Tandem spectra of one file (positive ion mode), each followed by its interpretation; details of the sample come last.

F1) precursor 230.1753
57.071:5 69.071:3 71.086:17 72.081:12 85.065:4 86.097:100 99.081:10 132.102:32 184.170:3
Ion C12H24NO3+, likely [M+H]+ of C12H23NO3; structure open. Likely class: Carboxylic acids and derivatives. Confidence 0.95. Eluted at 203 s.
Annotated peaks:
- 132.102 C6H14NO2+
- 99.081 C6H11O+
- 86.097 C5H12N+
- 72.081 C4H10N+
- 71.086 C5H11+
- 57.071 C4H9+

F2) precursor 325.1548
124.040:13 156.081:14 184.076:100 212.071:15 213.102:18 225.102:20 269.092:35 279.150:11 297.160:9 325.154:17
Ion C19H21N2O3+; neutral C19H20N2O3, RDBE 11; structure open. Eluted at 212 s.
Annotated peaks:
- 325.154 C19H21N2O3+ (precursor)
- 297.160 C18H21N2O2+
- 279.150 C18H19N2O+
- 269.092 C15H13N2O3+
- 225.102 C14H13N2O+
- 213.102 C13H13N2O+
- 212.071 C13H10NO2+
- 184.076 C12H10NO+
- 156.081 C11H10N+
- 124.040 C6H6NO2+

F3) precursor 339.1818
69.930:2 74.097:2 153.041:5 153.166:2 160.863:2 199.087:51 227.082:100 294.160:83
Ion C19H23N4O2+, likely [M+H]+ of C19H22N4O2; structure open. Likely class: Harmala alkaloids. Confidence 0.97. Eluted at 192 s.
Candidates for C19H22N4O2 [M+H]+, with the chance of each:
- Cc1nc(C(=O)NC(CC(C)C)C(N)=O)cc2c1[nH]c1ccccc12 (in silico): 7%
- CCC(C)C(NC(=O)c1cc2c([nH]c3ccccc32)c(C)n1)C(N)=O (in silico): 6%
- something else: 87%
Annotated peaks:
- 294.160 C18H20N3O+
- 227.082 C13H11N2O2+
- 199.087 C12H11N2O+
- 153.041 C5H5N4O2+

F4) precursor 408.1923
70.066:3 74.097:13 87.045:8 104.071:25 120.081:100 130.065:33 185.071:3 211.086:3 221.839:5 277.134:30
Ion C23H26N3O4+, likely [M+H]+ of C23H25N3O4; structure open. Confidence 0.96. Eluted at 192 s.
Candidates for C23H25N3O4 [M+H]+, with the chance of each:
- O=C(O)CCCNC(=O)C(Cc1ccccc1)NC(=O)Cc1c[nH]c2ccccc12 (in silico): 21%
- something else: 79%
Annotated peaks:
- 277.134 C18H17N2O+
- 130.065 C9H8N+
- 120.081 C8H10N+
- 104.071 C4H10NO2+
- 87.045 C4H7O2+
- 74.097 C4H12N+

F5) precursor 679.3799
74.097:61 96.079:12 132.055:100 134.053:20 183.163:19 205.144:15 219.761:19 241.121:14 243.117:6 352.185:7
No annotation. Eluted at 212 s.

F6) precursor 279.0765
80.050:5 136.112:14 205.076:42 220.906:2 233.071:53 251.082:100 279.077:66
Ion C16H11N2O3+, likely [M+H]+ of C16H10N2O3; structure open. Confidence 0.98. Eluted at 209 s.
Candidates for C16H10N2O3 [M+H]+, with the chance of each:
- 1-(furan-3-yl)-9H-pyrido[3,4-b]indole-3-carboxylic acid, O=C(O)c1cc2c([nH]c3ccccc32)c(-c2ccoc2)n1: 24%
- Dehydroxymethylflazine, O=C(O)c1cc2c([nH]c3ccccc32)c(-c2ccco2)n1: 23%
- O=C(O)C(=O)c1c[nH]c2c1ccc1c3ccccc3[nH]c12: 4%
- 11-oxo-5,10-dihydroindolo[3,2-b]quinoline-9-carboxylic acid, O=C(O)c1cccc2c1[nH]c1c(=O)c3ccccc3[nH]c12: 3%
- something else: 46%
Annotated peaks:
- 279.077 C16H11N2O3+ (precursor)
- 251.082 C15H11N2O2+
- 233.071 C15H9N2O+
- 205.076 C14H9N2+

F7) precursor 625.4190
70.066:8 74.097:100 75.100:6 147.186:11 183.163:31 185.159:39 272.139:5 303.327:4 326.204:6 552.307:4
Unassigned. Eluted at 203 s.

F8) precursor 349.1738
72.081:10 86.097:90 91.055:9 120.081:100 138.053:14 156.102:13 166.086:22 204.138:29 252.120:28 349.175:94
Ion C16H26N2NaO5+, likely [M+Na]+ of C16H26N2O5; structure open. Likely class: Carboxylic acids and derivatives. Another ion of the same compound would help confirm this. Confidence 0.93. Eluted at 202 s.
Annotated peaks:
- 349.175 C16H26N2NaO5+ (precursor)
- 204.138 C13H18NO+
- 166.086 C9H12NO2+
- 156.102 C8H14NO2+
- 138.053 C5H9NNaO2+
- 120.081 C8H10N+
- 91.055 C7H7+
- 86.097 C5H12N+
- 72.081 C4H10N+

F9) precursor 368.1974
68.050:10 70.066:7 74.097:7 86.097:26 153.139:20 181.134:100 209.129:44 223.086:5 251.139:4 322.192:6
Composition C21H26N3O3+; not identified further. Confidence 0.95. Eluted at 209 s.
Annotated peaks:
- 322.192 C20H24N3O+
- 251.139 C13H19N2O3+
- 209.129 C11H17N2O2+
- 181.134 C10H17N2O+
- 153.139 C9H17N2+
- 86.097 C5H12N+
- 74.097 C4H12N+
- 70.066 C4H8N+
- 68.050 C4H6N+

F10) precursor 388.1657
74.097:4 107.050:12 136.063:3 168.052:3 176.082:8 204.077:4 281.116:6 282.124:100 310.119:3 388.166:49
Tentative composition C23H22N3O3+. Confidence 0.83. Eluted at 190 s.
Annotated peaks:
- 388.166 C23H22N3O3+ (precursor)
- 282.124 C16H16N3O2+
- 204.077 C10H10N3O2+
- 176.082 C9H10N3O+
- 107.050 C7H7O+
- 74.097 C4H12N+

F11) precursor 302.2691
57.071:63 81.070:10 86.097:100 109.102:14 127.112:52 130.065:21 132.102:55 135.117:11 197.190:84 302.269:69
Composition C17H36NO3+; not identified further. Confidence 0.92. Eluted at 196 s.
Annotated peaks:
- 302.269 C17H36NO3+ (precursor)
- 197.190 C13H25O+
- 135.117 C10H15+
- 132.102 C6H14NO2+
- 127.112 C8H15O+
- 109.102 C8H13+
- 86.097 C5H12N+
- 81.070 C6H9+
- 57.071 C4H9+

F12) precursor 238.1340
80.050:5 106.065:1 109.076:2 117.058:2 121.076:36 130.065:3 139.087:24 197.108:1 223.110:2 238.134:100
Ion C15H16N3+, likely [M+H]+ of C15H15N3; structure open. Likely class: Indoles and derivatives. Confidence 1.00. Eluted at 202 s.
Candidates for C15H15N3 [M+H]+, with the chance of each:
- Cc1cnc(Cc2c[nH]c3ccccc23)c(C)n1 (in silico): 8%
- Cc1cnc(C)c(Cc2c[nH]c3ccccc23)n1 (in silico): 7%
- something else: 85%
Annotated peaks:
- 238.134 C15H16N3+ (precursor)
- 130.065 C9H8N+
- 121.076 C7H9N2+
- 109.076 C6H9N2+
- 80.050 C5H6N+

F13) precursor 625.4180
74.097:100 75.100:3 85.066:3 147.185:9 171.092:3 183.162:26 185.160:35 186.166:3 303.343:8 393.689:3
Unassigned. Eluted at 208 s.

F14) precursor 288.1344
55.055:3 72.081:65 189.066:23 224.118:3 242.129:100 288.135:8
Composition C15H18N3O3+; not identified further. Likely class: Carboxylic acids and derivatives. Confidence 1.00. Eluted at 197 s.
Annotated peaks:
- 288.135 C15H18N3O3+ (precursor)
- 242.129 C14H16N3O+
- 189.066 C10H9N2O2+
- 72.081 C4H10N+

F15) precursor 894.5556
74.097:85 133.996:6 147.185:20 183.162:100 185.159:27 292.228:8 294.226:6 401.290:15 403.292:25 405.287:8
No annotation. Eluted at 193 s.

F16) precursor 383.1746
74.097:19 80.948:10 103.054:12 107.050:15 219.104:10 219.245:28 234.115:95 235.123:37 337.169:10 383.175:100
Ion C25H23N2O2+, likely [M+H]+ of C25H22N2O2; structure open. Likely class: Carboxylic acids and derivatives. Confidence 0.93. Eluted at 195 s.
Annotated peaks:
- 383.175 C25H23N2O2+ (precursor)
- 235.123 C16H15N2+
- 234.115 C16H14N2+•
- 219.104 C16H13N+•
- 107.050 C7H7O+
- 103.054 C8H7+
- 74.097 C4H12N+

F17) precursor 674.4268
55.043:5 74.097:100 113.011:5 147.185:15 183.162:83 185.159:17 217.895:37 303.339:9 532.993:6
Not annotated. Eluted at 190 s.

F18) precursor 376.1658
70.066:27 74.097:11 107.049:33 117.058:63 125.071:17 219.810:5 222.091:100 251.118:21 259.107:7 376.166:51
Ion C22H22N3O3+, likely [M+H]+ of C22H21N3O3; structure open. Likely class: Carboxylic acids and derivatives. Confidence 0.98. Eluted at 196 s.
Annotated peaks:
- 376.166 C22H22N3O3+ (precursor)
- 251.118 C16H15N2O+
- 222.091 C15H12NO+
- 125.071 C6H9N2O+
- 117.058 C8H7N+•
- 107.049 C7H7O+
- 74.097 C4H12N+
- 70.066 C4H8N+

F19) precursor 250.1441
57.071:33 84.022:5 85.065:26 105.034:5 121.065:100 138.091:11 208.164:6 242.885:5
Composition C14H20NO3+; not identified further. Likely class: Phenols. Confidence 1.00. Eluted at 211 s.
Annotated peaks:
- 138.091 C8H12NO+
- 121.065 C8H9O+
- 105.034 C7H5O+
- 85.065 C5H9O+
- 57.071 C4H9+

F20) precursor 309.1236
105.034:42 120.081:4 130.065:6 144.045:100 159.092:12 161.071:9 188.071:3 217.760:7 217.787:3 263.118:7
Ion C18H17N2O3+, likely [M+H]+ of C18H16N2O3; structure open. Confidence 0.98. Eluted at 197 s.
Candidates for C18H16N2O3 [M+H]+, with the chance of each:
- N-Benzoyl-L-Tryptophan, O=C(NC(Cc1c[nH]c2ccccc12)C(=O)O)c1ccccc1: 10%
- 2-(1H-indole-2-carbonylamino)-3-phenylpropanoic acid, O=C(NC(Cc1ccccc1)C(=O)O)c1cc2ccccc2[nH]1: 5%
- something else: 85%
Annotated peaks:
- 263.118 C17H15N2O+
- 161.071 C9H9N2O+
- 159.092 C10H11N2+
- 144.045 C9H6NO+
- 130.065 C9H8N+
- 120.081 C8H10N+
- 105.034 C7H5O+

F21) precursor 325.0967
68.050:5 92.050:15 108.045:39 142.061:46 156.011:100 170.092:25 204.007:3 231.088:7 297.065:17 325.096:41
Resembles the [M+H]+ spectrum of sulfacytine (CCn1ccc(NS(=O)(=O)c2ccc(N)cc2)nc1=O, m/z 295.0859); the precursor differs by +CH2O. That gives C13H16N4O4S ([M+H]+). The formula is firmer than the structure. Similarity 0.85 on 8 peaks. Eluted at 190 s.
Annotated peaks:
- 325.096 C13H17N4O4S+ (precursor)
- 170.092 C7H12N3O2+
- 156.011 C6H6NO2S+
- 142.061 C5H8N3O2+
- 108.045 C6H6NO+
- 92.050 C6H6N+
- 68.050 C4H6N+

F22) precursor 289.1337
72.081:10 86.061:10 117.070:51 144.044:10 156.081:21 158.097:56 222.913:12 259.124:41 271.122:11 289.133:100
Composition C19H17N2O+; not identified further. Confidence 0.99. Eluted at 210 s.
Annotated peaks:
- 289.133 C19H17N2O+ (precursor)
- 259.124 C18H15N2+
- 158.097 C11H12N+
- 156.081 C11H10N+
- 144.044 C9H6NO+
- 117.070 C9H9+
- 86.061 C4H8NO+

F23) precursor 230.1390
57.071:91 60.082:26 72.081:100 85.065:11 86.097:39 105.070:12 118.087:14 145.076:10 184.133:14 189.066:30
Ion C11H20NO4+, likely [M+H]+ of C11H19NO4; structure open. Likely class: Carboxylic acids and derivatives. Confidence 0.99. Eluted at 199 s.
Candidates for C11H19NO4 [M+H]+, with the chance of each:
- CCC(C)C(=O)C(=O)NC(C(=O)O)C(C)C (in silico): 13%
- 3-methyl-2-[(4-methyl-2-oxopentanoyl)amino]butanoic acid, CC(C)CC(=O)C(=O)NC(C(=O)O)C(C)C (in silico): 6%
- something else: 81%
Annotated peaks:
- 184.133 C10H18NO2+
- 118.087 C5H12NO2+
- 105.070 C8H9+
- 86.097 C5H12N+
- 85.065 C5H9O+
- 72.081 C4H10N+
- 60.082 C3H10N+
- 57.071 C4H9+

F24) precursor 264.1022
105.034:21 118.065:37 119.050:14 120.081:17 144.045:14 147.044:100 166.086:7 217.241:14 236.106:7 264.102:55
Ion C17H14NO2+, likely [M+H]+ of C17H13NO2; structure open. Confidence 0.92. Eluted at 213 s.
Candidates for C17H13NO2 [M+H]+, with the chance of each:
- 1-(1H-indol-3-yl)-3-phenylpropane-1,2-dione, O=C(Cc1ccccc1)C(=O)c1c[nH]c2ccccc12: 14%
- C#Cc1ccccc1NC(=O)C=Cc1ccc(O)cc1 (in silico): 9%
- 3-(4-hydroxyphenyl)-1-(1H-indol-3-yl)prop-2-en-1-one, O=C(C=Cc1ccc(O)cc1)c1c[nH]c2ccccc12: 9%
- 3-(4-hydroxyphenyl)-1-(1H-indol-2-yl)prop-2-en-1-one, O=C(C=Cc1ccc(O)cc1)c1cc2ccccc2[nH]1: 5%
- something else: 63%
Annotated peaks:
- 264.102 C17H14NO2+ (precursor)
- 147.044 C9H7O2+
- 144.045 C9H6NO+
- 119.050 C8H7O+
- 118.065 C8H8N+
- 105.034 C7H5O+

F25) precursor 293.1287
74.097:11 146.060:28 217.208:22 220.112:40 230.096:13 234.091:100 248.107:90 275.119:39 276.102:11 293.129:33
Ion C18H17N2O2+, likely [M+H]+ of C18H16N2O2; structure open. Confidence 0.80. Eluted at 213 s.
Annotated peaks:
- 293.129 C18H17N2O2+ (precursor)
- 276.102 C18H14NO2+
- 275.119 C18H15N2O+
- 248.107 C17H14NO+
- 234.091 C16H12NO+
- 230.096 C17H12N+
- 220.112 C16H14N+
- 146.060 C9H8NO+

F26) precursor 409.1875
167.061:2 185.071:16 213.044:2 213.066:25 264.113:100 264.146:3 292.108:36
Ion C22H25N4O4+, likely [M+H]+ of C22H24N4O4; structure open. Likely class: Carboxylic acids and derivatives. Confidence 0.99. Eluted at 189 s.
Annotated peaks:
- 292.108 C17H14N3O2+
- 264.113 C16H14N3O+
- 213.066 C12H9N2O2+
- 185.071 C11H9N2O+

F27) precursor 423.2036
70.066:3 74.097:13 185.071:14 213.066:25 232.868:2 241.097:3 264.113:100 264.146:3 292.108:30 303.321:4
Ion C23H27N4O4+, likely [M+H]+ of C23H26N4O4; structure open. Likely class: Carboxylic acids and derivatives. Confidence 0.98. Eluted at 206 s.
Annotated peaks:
- 292.108 C17H14N3O2+
- 264.113 C16H14N3O+
- 213.066 C12H9N2O2+
- 185.071 C11H9N2O+
- 74.097 C4H12N+

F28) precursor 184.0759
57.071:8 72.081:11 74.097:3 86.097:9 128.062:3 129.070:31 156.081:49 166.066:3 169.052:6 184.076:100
Composition C12H10NO+; not identified further. Confidence 1.00. Eluted at 200 s.
Annotated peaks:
- 184.076 C12H10NO+ (precursor)
- 169.052 C11H7NO+•
- 166.066 C12H8N+
- 156.081 C11H10N+
- 129.070 C10H9+

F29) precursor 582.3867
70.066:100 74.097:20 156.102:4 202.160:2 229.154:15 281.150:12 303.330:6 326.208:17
Unassigned. Eluted at 191 s.

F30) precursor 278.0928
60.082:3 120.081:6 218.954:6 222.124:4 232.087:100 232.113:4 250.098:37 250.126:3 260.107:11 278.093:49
Composition C16H12N3O2+; not identified further. Confidence 0.98. Eluted at 196 s.
Candidates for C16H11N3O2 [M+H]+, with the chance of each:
- 2-indolo[3,2-b]quinoxalin-6-ylacetic acid, O=C(O)Cn1c2ccccc2c2nc3ccccc3nc21: 18%
- 2,6-dipyridin-2-ylpyridine-4-carboxylic acid, O=C(O)c1cc(-c2ccccn2)nc(-c2ccccn2)c1: 11%
- Indirubin-3'-monoxime, O=Nc1c(-c2c(O)[nH]c3ccccc23)[nH]c2ccccc12: 3%
- something else: 68%
Annotated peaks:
- 278.093 C16H12N3O2+ (precursor)
- 250.098 C15H12N3O+
- 232.087 C15H10N3+

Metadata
Organism: Bacillus subtilis
Treatment: sulfadimethoxine
Title: ChemProp2-Xenobiotic Metabolism
Repository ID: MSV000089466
